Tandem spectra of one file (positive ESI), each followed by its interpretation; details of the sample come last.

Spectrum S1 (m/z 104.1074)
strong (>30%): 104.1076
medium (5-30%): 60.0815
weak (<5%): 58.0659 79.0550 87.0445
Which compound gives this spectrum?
[M]+ of C5H14NO: Choline, C[N+](C)(C)CCO. Class: Organonitrogen compounds.
Candidates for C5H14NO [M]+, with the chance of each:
- 93% Choline, C[N+](C)(C)CCO
- 7% something else
Peaks:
- 104.1076 C5H14NO+ (precursor)
- 60.0815 C3H10N+ protonated trimethylamine
- 58.0659 C3H8N+ dimethyliminium

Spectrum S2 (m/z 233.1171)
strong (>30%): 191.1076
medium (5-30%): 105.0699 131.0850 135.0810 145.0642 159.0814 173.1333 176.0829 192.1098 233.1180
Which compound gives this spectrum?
Ion formula C14H17O3+; adduct and structure open.
Peaks:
- 233.1180 C14H17O3+ (precursor)
- 191.1076 C12H15O2+ (C2H2O lost)
- 176.0829 C11H12O2+•
- 159.0814 C11H11O+ (C3H6O2 lost)
- 135.0810 C9H11O+ (C5H6O2 lost)
- 131.0850 C10H11+ (C4H6O3 lost)
- 105.0699 C8H9+ (C6H8O3 lost)

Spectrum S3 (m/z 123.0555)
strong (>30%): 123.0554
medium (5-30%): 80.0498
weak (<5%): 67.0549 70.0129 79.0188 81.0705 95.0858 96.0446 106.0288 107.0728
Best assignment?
[M+H]+ of C6H6N2O: Nicotinamide, NC(=O)c1cccnc1. Class: Pyridines and derivatives.
Candidates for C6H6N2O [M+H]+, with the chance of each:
- 95% Nicotinamide, NC(=O)c1cccnc1
- 5% something else
Peaks:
- 123.0554 C6H7N2O+ (precursor)
- 106.0288 C6H4NO+ (NH3 lost)
- 96.0446 C5H6NO+ (HCN lost)
- 80.0498 C5H6N+ (HNCO lost)
- 79.0188 C5H3O+ (CH4N2 lost)
- 67.0549 C5H7+ (CN2O lost)

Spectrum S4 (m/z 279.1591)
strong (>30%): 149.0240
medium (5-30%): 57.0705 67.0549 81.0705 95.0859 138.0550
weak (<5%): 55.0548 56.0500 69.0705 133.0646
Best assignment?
Tentative: Dibutyl phthalate (C16H22O4, [M+H]+), O(CCCC)C(=O)c1ccccc1C(=O)OCCCC, or a close isomer. Ambiguous: Diisobutyl phthalate (CC(C)COC(=O)c1ccccc1C(=O)OCC(C)C) fits too. Class: Benzenoids > Benzene and substituted derivatives.
Peaks:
- 149.0240 C8H5O3+ (C8H18O lost)
- 95.0859 C7H11+ (C9H12O4 lost)
- 81.0705 C6H9+ (C10H14O4 lost)
- 69.0705 C5H9+
- 67.0549 C5H7+
- 57.0705 C4H9+
- 55.0548 C4H7+

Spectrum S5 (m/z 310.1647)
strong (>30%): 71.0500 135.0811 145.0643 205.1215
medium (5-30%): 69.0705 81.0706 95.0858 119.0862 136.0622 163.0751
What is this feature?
Likely formula C16H20O5 ([M+NH4]+, ion C16H24NO5+).
Peaks:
- 163.0751 C10H11O2+ (C6H13NO3 lost)
- 145.0643 C10H9O+ (C6H15NO4 lost)
- 135.0811 C9H11O+ (C7H13NO4 lost)
- 119.0862 C9H11+ (C7H13NO5 lost)
- 95.0858 C7H11+
- 81.0706 C6H9+
- 71.0500 C4H7O+
- 69.0705 C5H9+

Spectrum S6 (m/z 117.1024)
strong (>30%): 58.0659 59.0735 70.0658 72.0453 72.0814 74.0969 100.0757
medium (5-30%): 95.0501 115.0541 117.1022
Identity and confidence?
Ion formula C5H13N2O+; adduct and structure open.
Peaks:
- 117.1022 C5H13N2O+ (precursor)
- 100.0757 C5H10NO+ (NH3 lost)
- 74.0969 C4H12N+ (HNCO lost)
- 72.0814 C4H10N+ (CH3NO lost)
- 72.0453 C3H6NO+ (C2H7N lost)
- 70.0658 C4H8N+ (CH5NO lost)
- 58.0659 C3H8N+ (C2H5NO lost)

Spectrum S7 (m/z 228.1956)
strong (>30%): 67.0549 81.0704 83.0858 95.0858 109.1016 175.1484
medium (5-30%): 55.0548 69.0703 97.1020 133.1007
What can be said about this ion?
Ion formula C13H26NO2+; adduct and structure open. Class: Fatty Acyls.
Peaks:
- 175.1484 C13H19+ (2 H2O + NH3 lost)
- 133.1007 C10H13+ (C3H13NO2 lost)
- 109.1016 C8H13+ (C5H13NO2 lost)
- 97.1020 C7H13+ (C6H13NO2 lost)
- 95.0858 C7H11+ (C6H15NO2 lost)
- 83.0858 C6H11+ (C7H15NO2 lost)
- 81.0704 C6H9+ (C7H17NO2 lost)
- 69.0703 C5H9+ (C8H17NO2 lost)
- 67.0549 C5H7+ (C8H19NO2 lost)
- 55.0548 C4H7+ (C9H19NO2 lost)

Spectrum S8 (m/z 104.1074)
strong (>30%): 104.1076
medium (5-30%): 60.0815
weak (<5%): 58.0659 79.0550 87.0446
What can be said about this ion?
[M]+ of C5H14NO: Choline, C[N+](C)(C)CCO. Class: Organonitrogen compounds.
Candidates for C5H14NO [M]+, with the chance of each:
- 93% Choline, C[N+](C)(C)CCO
- 7% something else
Peaks:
- 104.1076 C5H14NO+ (precursor)
- 60.0815 C3H10N+ protonated trimethylamine
- 58.0659 C3H8N+ dimethyliminium

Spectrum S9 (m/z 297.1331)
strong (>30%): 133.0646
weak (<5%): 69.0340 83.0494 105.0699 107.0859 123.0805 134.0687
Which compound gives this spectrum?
Likely formula C15H20O6 ([M+H]+, ion C15H21O6+).
Peaks:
- 133.0646 C9H9O+ (C6H12O5 lost)
- 69.0340 C4H5O+

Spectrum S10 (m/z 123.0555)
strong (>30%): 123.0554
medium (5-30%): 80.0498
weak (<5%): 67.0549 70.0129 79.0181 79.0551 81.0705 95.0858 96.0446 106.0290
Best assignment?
[M+H]+ of C6H6N2O: Nicotinamide, NC(=O)c1cccnc1. Class: Pyridines and derivatives.
Candidates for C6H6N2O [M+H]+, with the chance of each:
- 95% Nicotinamide, NC(=O)c1cccnc1
- 5% something else
Peaks:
- 123.0554 C6H7N2O+ (precursor)
- 106.0290 C6H4NO+ (NH3 lost)
- 96.0446 C5H6NO+ (HCN lost)
- 80.0498 C5H6N+ (HNCO lost)
- 79.0181 C5H3O+ (CH4N2 lost)
- 67.0549 C5H7+ (CN2O lost)

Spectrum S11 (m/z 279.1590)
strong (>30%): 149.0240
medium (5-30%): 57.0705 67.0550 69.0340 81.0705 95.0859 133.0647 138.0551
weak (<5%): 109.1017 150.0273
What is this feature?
Level 3: C16H22O4 | [M+H]+ | Dibutyl phthalate or isomer | CCCCOC(=O)c1ccccc1C(=O)OCCCC. Compound class: Benzene and substituted derivatives.
Peaks:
- 149.0240 C8H5O3+ (C8H18O lost)
- 109.1017 C8H13+ (C8H10O4 lost)
- 95.0859 C7H11+ (C9H12O4 lost)
- 81.0705 C6H9+ (C10H14O4 lost)
- 67.0550 C5H7+
- 57.0705 C4H9+

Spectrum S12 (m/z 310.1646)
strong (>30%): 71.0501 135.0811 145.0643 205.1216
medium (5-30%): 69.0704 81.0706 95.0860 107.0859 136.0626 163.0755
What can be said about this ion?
Likely formula C16H20O5 ([M+NH4]+, ion C16H24NO5+).
Peaks:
- 163.0755 C10H11O2+ (C6H13NO3 lost)
- 145.0643 C10H9O+ (C6H15NO4 lost)
- 135.0811 C9H11O+ (C7H13NO4 lost)
- 107.0859 C8H11+
- 95.0860 C7H11+
- 81.0706 C6H9+
- 71.0501 C4H7O+
- 69.0704 C5H9+

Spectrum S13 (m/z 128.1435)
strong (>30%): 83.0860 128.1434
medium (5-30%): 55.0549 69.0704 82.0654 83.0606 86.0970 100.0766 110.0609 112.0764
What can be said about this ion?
Likely formula C8H17N ([M+H]+, ion C8H18N+).
Peaks:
- 128.1434 C8H18N+ (precursor)
- 86.0970 C5H12N+ (C3H6 lost)
- 83.0860 C6H11+ (C2H7N lost)
- 69.0704 C5H9+ (C3H9N lost)
- 55.0549 C4H7+ (C4H11N lost)

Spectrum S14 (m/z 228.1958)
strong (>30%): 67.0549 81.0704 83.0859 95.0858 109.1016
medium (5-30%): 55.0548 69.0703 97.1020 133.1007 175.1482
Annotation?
Ion formula C13H26NO2+; adduct and structure open. Class: Fatty Acyls.
Peaks:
- 175.1482 C13H19+ (2 H2O + NH3 lost)
- 133.1007 C10H13+ (C3H13NO2 lost)
- 109.1016 C8H13+ (C5H13NO2 lost)
- 97.1020 C7H13+ (C6H13NO2 lost)
- 95.0858 C7H11+ (C6H15NO2 lost)
- 83.0859 C6H11+ (C7H15NO2 lost)
- 81.0704 C6H9+ (C7H17NO2 lost)
- 69.0703 C5H9+ (C8H17NO2 lost)
- 67.0549 C5H7+ (C8H19NO2 lost)
- 55.0548 C4H7+ (C9H19NO2 lost)

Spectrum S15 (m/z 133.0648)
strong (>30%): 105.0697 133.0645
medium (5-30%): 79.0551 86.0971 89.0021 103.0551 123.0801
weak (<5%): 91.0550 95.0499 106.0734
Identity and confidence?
Level 4: C9H9O+. Possibly an in-source product of S9.
Peaks:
- 133.0645 C9H9O+ (precursor)
- 105.0697 C8H9+ (CO lost)
- 103.0551 C8H7+ (CH2O lost)
- 79.0551 C6H7+ (C3H2O lost)

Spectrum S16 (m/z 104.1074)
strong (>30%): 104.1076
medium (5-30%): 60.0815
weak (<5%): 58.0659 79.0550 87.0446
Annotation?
[M]+ of C5H14NO: Choline, C[N+](C)(C)CCO. Class: Organonitrogen compounds.
Candidates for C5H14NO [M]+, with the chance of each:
- 93% Choline, C[N+](C)(C)CCO
- 7% something else
Peaks:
- 104.1076 C5H14NO+ (precursor)
- 60.0815 C3H10N+ protonated trimethylamine
- 58.0659 C3H8N+ dimethyliminium

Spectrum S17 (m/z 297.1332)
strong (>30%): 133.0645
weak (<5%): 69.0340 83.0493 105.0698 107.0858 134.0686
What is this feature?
Likely formula C15H20O6 ([M+H]+, ion C15H21O6+).
Peaks:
- 133.0645 C9H9O+ (C6H12O5 lost)

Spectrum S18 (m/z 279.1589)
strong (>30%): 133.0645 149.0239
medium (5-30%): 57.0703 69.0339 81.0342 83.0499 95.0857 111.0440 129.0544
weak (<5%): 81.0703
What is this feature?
Likely formula C16H22O4 ([M+H]+, ion C16H23O4+). Class: Benzene and substituted derivatives.
Candidates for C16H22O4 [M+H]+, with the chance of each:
- 30% Dibutyl phthalate, CCCCOC(=O)c1ccccc1C(=O)OCCCC
- 4% Diisobutyl phthalate, CC(C)COC(=O)c1ccccc1C(=O)OCC(C)C
- 66% something else
Peaks:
- 149.0239 C8H5O3+ (C8H18O lost)
- 133.0645 C9H9O+ (C7H14O3 lost)
- 129.0544 C6H9O3+ (C10H14O lost)
- 111.0440 C6H7O2+ (C10H16O2 lost)
- 95.0857 C7H11+ (C9H12O4 lost)
- 83.0499 C5H7O+ (C11H16O3 lost)
- 81.0703 C6H9+ (C10H14O4 lost)
- 81.0342 C5H5O+ (C11H18O3 lost)
- 69.0339 C4H5O+
- 57.0703 C4H9+

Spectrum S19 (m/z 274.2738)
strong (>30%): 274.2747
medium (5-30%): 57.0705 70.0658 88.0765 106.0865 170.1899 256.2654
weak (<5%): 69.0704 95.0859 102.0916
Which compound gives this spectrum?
Ion formula C16H36NO2+; adduct and structure open.
Peaks:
- 274.2747 C16H36NO2+ (precursor)
- 170.1899 C11H24N+ (C5H12O2 lost)
- 95.0859 C7H11+ (C9H25NO2 lost)
- 69.0704 C5H9+
- 57.0705 C4H9+

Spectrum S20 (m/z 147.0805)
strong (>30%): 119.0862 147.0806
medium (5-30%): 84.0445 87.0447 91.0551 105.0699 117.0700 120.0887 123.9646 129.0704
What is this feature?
Ion formula C10H11O+; adduct and structure open.
Peaks:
- 147.0806 C10H11O+ (precursor)
- 129.0704 C10H9+ (H2O lost)
- 119.0862 C9H11+ (CO lost)
- 117.0700 C9H9+ (CH2O lost)
- 105.0699 C8H9+ (C2H2O lost)
- 91.0551 C7H7+ (C3H4O lost)

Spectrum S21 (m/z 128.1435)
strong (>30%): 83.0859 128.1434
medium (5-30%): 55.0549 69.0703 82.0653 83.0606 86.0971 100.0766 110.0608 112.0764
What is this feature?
Likely formula C8H17N ([M+H]+, ion C8H18N+).
Peaks:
- 128.1434 C8H18N+ (precursor)
- 86.0971 C5H12N+ (C3H6 lost)
- 83.0859 C6H11+ (C2H7N lost)
- 69.0703 C5H9+ (C3H9N lost)
- 55.0549 C4H7+ (C4H11N lost)

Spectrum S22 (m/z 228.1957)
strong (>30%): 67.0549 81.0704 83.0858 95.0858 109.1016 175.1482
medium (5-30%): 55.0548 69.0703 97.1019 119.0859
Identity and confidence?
Ion formula C13H26NO2+; adduct and structure open. Class: Fatty Acyls.
Peaks:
- 175.1482 C13H19+ (2 H2O + NH3 lost)
- 119.0859 C9H11+ (C4H15NO2 lost)
- 109.1016 C8H13+ (C5H13NO2 lost)
- 97.1019 C7H13+ (C6H13NO2 lost)
- 95.0858 C7H11+ (C6H15NO2 lost)
- 83.0858 C6H11+ (C7H15NO2 lost)
- 81.0704 C6H9+ (C7H17NO2 lost)
- 69.0703 C5H9+ (C8H17NO2 lost)
- 67.0549 C5H7+ (C8H19NO2 lost)
- 55.0548 C4H7+ (C9H19NO2 lost)

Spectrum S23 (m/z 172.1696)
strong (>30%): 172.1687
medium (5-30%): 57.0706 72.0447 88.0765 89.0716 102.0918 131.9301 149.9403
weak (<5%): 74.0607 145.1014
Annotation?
Likely formula C10H21NO ([M+H]+, ion C10H22NO+).
Candidates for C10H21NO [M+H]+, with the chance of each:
- 49% Decanamide, CCCCCCCCCC(N)=O
- 51% something else
Peaks:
- 172.1687 C10H22NO+ (precursor)
- 102.0918 C5H12NO+ (C5H10 lost)
- 88.0765 C4H10NO+ (C6H12 lost)
- 74.0607 C3H8NO+ (C7H14 lost)
- 72.0447 C3H6NO+ (C7H16 lost)
- 57.0706 C4H9+ (C6H13NO lost)

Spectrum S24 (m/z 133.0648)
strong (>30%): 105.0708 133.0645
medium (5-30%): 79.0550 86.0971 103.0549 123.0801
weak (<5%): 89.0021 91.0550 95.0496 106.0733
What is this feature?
The ion is best explained as C9H9O+. Possibly an in-source product of S18.
Peaks:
- 133.0645 C9H9O+ (precursor)
- 105.0708 C8H9+ (CO lost)
- 103.0549 C8H7+ (CH2O lost)
- 79.0550 C6H7+ (C3H2O lost)

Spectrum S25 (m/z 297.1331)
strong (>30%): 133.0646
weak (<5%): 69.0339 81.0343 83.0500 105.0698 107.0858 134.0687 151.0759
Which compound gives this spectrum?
Likely formula C15H20O6 ([M+H]+, ion C15H21O6+).
Peaks:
- 133.0646 C9H9O+ (C6H12O5 lost)
- 81.0343 C5H5O+

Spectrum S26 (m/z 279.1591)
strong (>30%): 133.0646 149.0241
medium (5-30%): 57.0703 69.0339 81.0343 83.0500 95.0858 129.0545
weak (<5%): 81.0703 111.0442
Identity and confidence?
Likely formula C16H22O4 ([M+H]+, ion C16H23O4+). Class: Benzene and substituted derivatives.
Candidates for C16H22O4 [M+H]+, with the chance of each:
- 30% Dibutyl phthalate, CCCCOC(=O)c1ccccc1C(=O)OCCCC
- 8% Diisobutyl phthalate, CC(C)COC(=O)c1ccccc1C(=O)OCC(C)C
- 4% MEHP, CCCCC(CC)COC(=O)c1ccccc1C(=O)O
- 58% something else
Peaks:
- 149.0241 C8H5O3+ (C8H18O lost)
- 133.0646 C9H9O+ (C7H14O3 lost)
- 129.0545 C6H9O3+ (C10H14O lost)
- 111.0442 C6H7O2+ (C10H16O2 lost)
- 95.0858 C7H11+ (C9H12O4 lost)
- 83.0500 C5H7O+ (C11H16O3 lost)
- 81.0703 C6H9+ (C10H14O4 lost)
- 81.0343 C5H5O+ (C11H18O3 lost)
- 69.0339 C4H5O+
- 57.0703 C4H9+

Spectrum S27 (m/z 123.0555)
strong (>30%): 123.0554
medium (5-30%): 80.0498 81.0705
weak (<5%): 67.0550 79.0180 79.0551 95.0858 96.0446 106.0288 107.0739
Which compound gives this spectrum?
[M+H]+ of C6H6N2O: Nicotinamide, NC(=O)c1cccnc1. Class: Pyridines and derivatives.
Candidates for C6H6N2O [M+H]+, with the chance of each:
- 94% Nicotinamide, NC(=O)c1cccnc1
- 6% something else
Peaks:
- 123.0554 C6H7N2O+ (precursor)
- 106.0288 C6H4NO+ (NH3 lost)
- 96.0446 C5H6NO+ (HCN lost)
- 80.0498 C5H6N+ (HNCO lost)
- 79.0180 C5H3O+ (CH4N2 lost)
- 67.0550 C5H7+ (CN2O lost)

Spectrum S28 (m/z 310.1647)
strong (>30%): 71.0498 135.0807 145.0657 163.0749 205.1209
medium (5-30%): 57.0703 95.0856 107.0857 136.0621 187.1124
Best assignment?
Likely formula C16H20O5 ([M+NH4]+, ion C16H24NO5+).
Peaks:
- 187.1124 C13H15O+ (C3H9NO4 lost)
- 163.0749 C10H11O2+ (C6H13NO3 lost)
- 145.0657 C10H9O+ (C6H15NO4 lost)
- 135.0807 C9H11O+ (C7H13NO4 lost)
- 107.0857 C8H11+
- 95.0856 C7H11+
- 71.0498 C4H7O+
- 57.0703 C4H9+

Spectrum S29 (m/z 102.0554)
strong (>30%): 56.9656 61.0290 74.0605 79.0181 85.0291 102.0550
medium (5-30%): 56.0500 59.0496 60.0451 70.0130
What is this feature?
Ion formula C4H8NO2+; adduct and structure open.
Peaks:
- 102.0550 C4H8NO2+ (precursor)
- 85.0291 C4H5O2+ (NH3 lost)
- 74.0605 C3H8NO+ (CO lost)
- 61.0290 C2H5O2+ (C2H3N lost)
- 60.0451 C2H6NO+ (C2H2O lost)
- 59.0496 C3H7O+ (HNCO lost)
- 56.0500 C3H6N+ (CH2O2 lost)

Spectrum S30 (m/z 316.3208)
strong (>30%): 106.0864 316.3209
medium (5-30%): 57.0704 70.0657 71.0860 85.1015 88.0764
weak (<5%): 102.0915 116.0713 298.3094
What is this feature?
Ion formula C19H42NO2+; adduct and structure open.
Peaks:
- 316.3209 C19H42NO2+ (precursor)
- 85.1015 C6H13+
- 71.0860 C5H11+
- 57.0704 C4H9+

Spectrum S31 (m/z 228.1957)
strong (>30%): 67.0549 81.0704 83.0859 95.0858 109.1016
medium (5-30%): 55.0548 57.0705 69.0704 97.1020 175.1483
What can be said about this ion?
Ion formula C13H26NO2+; adduct and structure open.
Peaks:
- 175.1483 C13H19+ (2 H2O + NH3 lost)
- 109.1016 C8H13+ (C5H13NO2 lost)
- 97.1020 C7H13+ (C6H13NO2 lost)
- 95.0858 C7H11+ (C6H15NO2 lost)
- 83.0859 C6H11+ (C7H15NO2 lost)
- 81.0704 C6H9+ (C7H17NO2 lost)
- 69.0704 C5H9+ (C8H17NO2 lost)
- 67.0549 C5H7+ (C8H19NO2 lost)
- 57.0705 C4H9+ (C9H17NO2 lost)
- 55.0548 C4H7+ (C9H19NO2 lost)

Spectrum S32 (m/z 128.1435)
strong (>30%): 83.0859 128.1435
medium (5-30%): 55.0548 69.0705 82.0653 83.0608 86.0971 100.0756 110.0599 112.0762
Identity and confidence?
Likely formula C8H17N ([M+H]+, ion C8H18N+).
Peaks:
- 128.1435 C8H18N+ (precursor)
- 86.0971 C5H12N+ (C3H6 lost)
- 83.0859 C6H11+ (C2H7N lost)
- 69.0705 C5H9+ (C3H9N lost)
- 55.0548 C4H7+ (C4H11N lost)

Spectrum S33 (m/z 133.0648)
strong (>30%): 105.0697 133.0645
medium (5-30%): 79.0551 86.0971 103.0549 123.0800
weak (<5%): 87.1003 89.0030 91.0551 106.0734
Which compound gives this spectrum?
Precursor ion composition C9H9O+; no structure assigned.
Peaks:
- 133.0645 C9H9O+ (precursor)
- 105.0697 C8H9+ (CO lost)
- 103.0549 C8H7+ (CH2O lost)
- 91.0551 C7H7+ (C2H2O lost)
- 79.0551 C6H7+ (C3H2O lost)

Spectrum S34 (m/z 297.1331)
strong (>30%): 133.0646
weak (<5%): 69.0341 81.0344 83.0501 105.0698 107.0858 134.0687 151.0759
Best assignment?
Likely formula C15H20O6 ([M+H]+, ion C15H21O6+).
Peaks:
- 133.0646 C9H9O+ (C6H12O5 lost)

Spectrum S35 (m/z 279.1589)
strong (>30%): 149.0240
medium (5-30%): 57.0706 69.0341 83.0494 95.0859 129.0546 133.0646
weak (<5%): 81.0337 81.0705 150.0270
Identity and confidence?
C16H22O4, [M+H]+: Dibutyl phthalate or an isomer (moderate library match). CCCCOC(=O)c1ccccc1C(=O)OCCCC The spectrum does not separate it from Diisobutyl phthalate (CC(C)COC(=O)c1ccccc1C(=O)OCC(C)C). (Benzene and substituted derivatives).
Peaks:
- 149.0240 C8H5O3+ (C8H18O lost)
- 95.0859 C7H11+ (C9H12O4 lost)
- 81.0705 C6H9+ (C10H14O4 lost)
- 57.0706 C4H9+

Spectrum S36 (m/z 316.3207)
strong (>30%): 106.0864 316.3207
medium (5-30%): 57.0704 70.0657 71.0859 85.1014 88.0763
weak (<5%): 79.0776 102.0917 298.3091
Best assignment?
Ion formula C19H42NO2+; adduct and structure open.
Peaks:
- 316.3207 C19H42NO2+ (precursor)
- 85.1014 C6H13+
- 71.0859 C5H11+
- 57.0704 C4H9+

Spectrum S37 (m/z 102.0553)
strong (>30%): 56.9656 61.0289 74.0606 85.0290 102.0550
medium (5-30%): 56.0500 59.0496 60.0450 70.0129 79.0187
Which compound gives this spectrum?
Ion formula C4H8NO2+; adduct and structure open.
Peaks:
- 102.0550 C4H8NO2+ (precursor)
- 85.0290 C4H5O2+ (NH3 lost)
- 74.0606 C3H8NO+ (CO lost)
- 61.0289 C2H5O2+ (C2H3N lost)
- 60.0450 C2H6NO+ (C2H2O lost)
- 59.0496 C3H7O+ (HNCO lost)
- 56.0500 C3H6N+ (CH2O2 lost)

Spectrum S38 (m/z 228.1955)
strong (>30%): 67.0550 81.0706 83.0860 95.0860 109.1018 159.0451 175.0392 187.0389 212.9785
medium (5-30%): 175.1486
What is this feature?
Ion formula C13H26NO2+; adduct and structure open.
Peaks:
- 175.1486 C13H19+ (2 H2O + NH3 lost)
- 109.1018 C8H13+ (C5H13NO2 lost)
- 95.0860 C7H11+ (C6H15NO2 lost)
- 83.0860 C6H11+ (C7H15NO2 lost)
- 81.0706 C6H9+ (C7H17NO2 lost)
- 67.0550 C5H7+ (C8H19NO2 lost)

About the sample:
Organism listed for the study: Rattus norvegicus
Mass spectrometer: Thermo Q Exactive HF-X Orbitrap
Method: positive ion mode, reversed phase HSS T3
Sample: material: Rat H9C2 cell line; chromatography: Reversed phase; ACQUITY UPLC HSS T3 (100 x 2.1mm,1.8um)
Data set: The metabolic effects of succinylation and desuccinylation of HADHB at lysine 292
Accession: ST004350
